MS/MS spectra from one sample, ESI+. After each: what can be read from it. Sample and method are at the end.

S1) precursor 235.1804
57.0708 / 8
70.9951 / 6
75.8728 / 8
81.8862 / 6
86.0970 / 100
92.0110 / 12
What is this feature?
Fragment formulas: 86.0970 C5H12N+, 57.0708 C4H9+. C14H23N2O+; most likely C14H22N2O as [M+H]+. No structure assigned. Elutes at 9.1 min.

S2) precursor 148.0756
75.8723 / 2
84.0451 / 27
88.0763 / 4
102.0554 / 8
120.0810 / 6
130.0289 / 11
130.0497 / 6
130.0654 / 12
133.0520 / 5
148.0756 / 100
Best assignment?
Peaks explained: 130.0654 C9H8N+, 120.0810 C8H10N+, 84.0451 C4H6NO+. C9H10NO+; most likely C9H9NO as [M+H]+. No structure assigned. Elutes at 6.7 min.
Structure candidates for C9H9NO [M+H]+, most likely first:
- 9% 3-methyl-2-oxindole, CC1C(O)=Nc2ccccc21
- 5% Indole-3-carbinol, OCc1c[nH]c2ccccc12
- 86% none of these

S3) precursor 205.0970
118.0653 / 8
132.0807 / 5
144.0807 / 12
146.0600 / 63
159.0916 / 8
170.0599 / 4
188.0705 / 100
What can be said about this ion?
Assigned ions: 188.0705 C11H10NO2+, 159.0916 C10H11N2+, 146.0600 C9H8NO+, 144.0807 C10H10N+, 132.0807 C9H10N+, 118.0653 C8H8N+. Tryptophan, C11H12N2O2, [M+H]+, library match (level 2). SMILES C(c1c[nH]c2ccccc12)C(N)C(=O)O Alternative with the same formula: O=C(O)CNCc1c[nH]c2ccccc12. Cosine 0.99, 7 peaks. Elutes at 5.9 min.

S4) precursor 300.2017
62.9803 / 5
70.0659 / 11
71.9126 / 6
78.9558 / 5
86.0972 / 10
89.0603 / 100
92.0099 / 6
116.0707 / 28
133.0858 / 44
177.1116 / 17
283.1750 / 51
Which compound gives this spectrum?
Assigned ions: 133.0858 C6H13O3+, 89.0603 C4H9O2+. The ion is C12H30NO7+. Elutes at 6.7 min.

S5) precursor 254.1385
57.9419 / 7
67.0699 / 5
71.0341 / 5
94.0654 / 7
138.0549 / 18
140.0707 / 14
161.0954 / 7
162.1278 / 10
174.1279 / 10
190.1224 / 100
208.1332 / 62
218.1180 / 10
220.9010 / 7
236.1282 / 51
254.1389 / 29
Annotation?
Peaks explained: 208.1332 C12H18NO2+, 190.1224 C12H16NO+. C13H20NO4+; most likely C13H19NO4 as [M+H]+. No structure assigned. Elutes at 7.6 min.

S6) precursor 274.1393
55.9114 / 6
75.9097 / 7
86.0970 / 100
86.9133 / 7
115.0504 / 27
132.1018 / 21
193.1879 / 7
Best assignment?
Main product ions: 132.1018 C6H14NO2+, 115.0504 C4H7N2O2+, 86.0970 C5H12N+. C11H20N3O5+; most likely C11H19N3O5 as [M+H]+. No structure assigned. Class: Carboxylic acids and derivatives. Elutes at 9.3 min.

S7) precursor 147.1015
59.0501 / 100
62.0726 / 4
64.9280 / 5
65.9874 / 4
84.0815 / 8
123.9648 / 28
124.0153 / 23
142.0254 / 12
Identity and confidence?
The ion is C7H15O3+. Possibly formed in the source. Elutes at 9.5 min.

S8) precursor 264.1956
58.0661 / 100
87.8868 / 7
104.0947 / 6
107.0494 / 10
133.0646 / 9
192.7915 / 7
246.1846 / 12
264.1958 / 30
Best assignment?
Peaks explained: 133.0646 C9H9O+, 107.0494 C7H7O+, 58.0661 C3H8N+. Best structure, with high confidence: Desvenlafaxine, CN(C)CC(c1ccc(O)cc1)C1(O)CCCCC1 (C16H25NO2, [M+H]+). Elutes at 9.5 min.
Structure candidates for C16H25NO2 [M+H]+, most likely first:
- 92% Desvenlafaxine, CN(C)CC(c1ccc(O)cc1)C1(O)CCCCC1
- 8% none of these

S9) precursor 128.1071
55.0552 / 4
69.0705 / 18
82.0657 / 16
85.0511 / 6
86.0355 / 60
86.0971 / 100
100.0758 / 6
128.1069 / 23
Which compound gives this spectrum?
Assigned ions: 86.0971 C5H12N+, 82.0657 C5H8N+, 69.0705 C5H9+. The ion is C7H14NO+. Elutes at 9.2 min.
Structure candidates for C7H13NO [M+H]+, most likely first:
- 6% N-[(E)-pent-1-enyl]acetamide, CCCC=CNC(C)=O
- 6% 1-acetylpiperidine, CC(=O)N1CCCCC1
- 4% 3-imino-5-methylhexan-2-one, CC(=O)C(=N)CC(C)C
- 84% none of these

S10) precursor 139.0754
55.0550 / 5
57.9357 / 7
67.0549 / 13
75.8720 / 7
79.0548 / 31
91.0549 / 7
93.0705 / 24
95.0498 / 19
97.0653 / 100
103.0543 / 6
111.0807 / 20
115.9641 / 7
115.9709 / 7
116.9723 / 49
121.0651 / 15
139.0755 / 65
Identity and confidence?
The ion is C8H11O2+. Elutes at 6.7 min.

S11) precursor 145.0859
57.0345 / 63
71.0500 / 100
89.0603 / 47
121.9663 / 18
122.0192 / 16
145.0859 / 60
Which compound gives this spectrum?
Fragments: 89.0603 C4H9O2+, 71.0500 C4H7O+, 57.0345 C3H5O+. The ion is C7H13O3+. Elutes at 7.3 min.
Structure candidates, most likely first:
- 30% 1-butyrylglycerol, CCCC(=O)OCC(O)CO as [M+H-H2O]+
- 5% [(2R)-oxiran-2-yl]methyl butanoate, CCCC(=O)OCC1CO1 as [M+H]+
- 65% none of these

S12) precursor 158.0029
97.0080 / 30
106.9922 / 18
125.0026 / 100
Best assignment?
Unassigned. Elutes at 6.6 min.

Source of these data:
Instrument: Q Exactive
Method: iterative inclusion list acquisition
Material: sewage sludge
Study: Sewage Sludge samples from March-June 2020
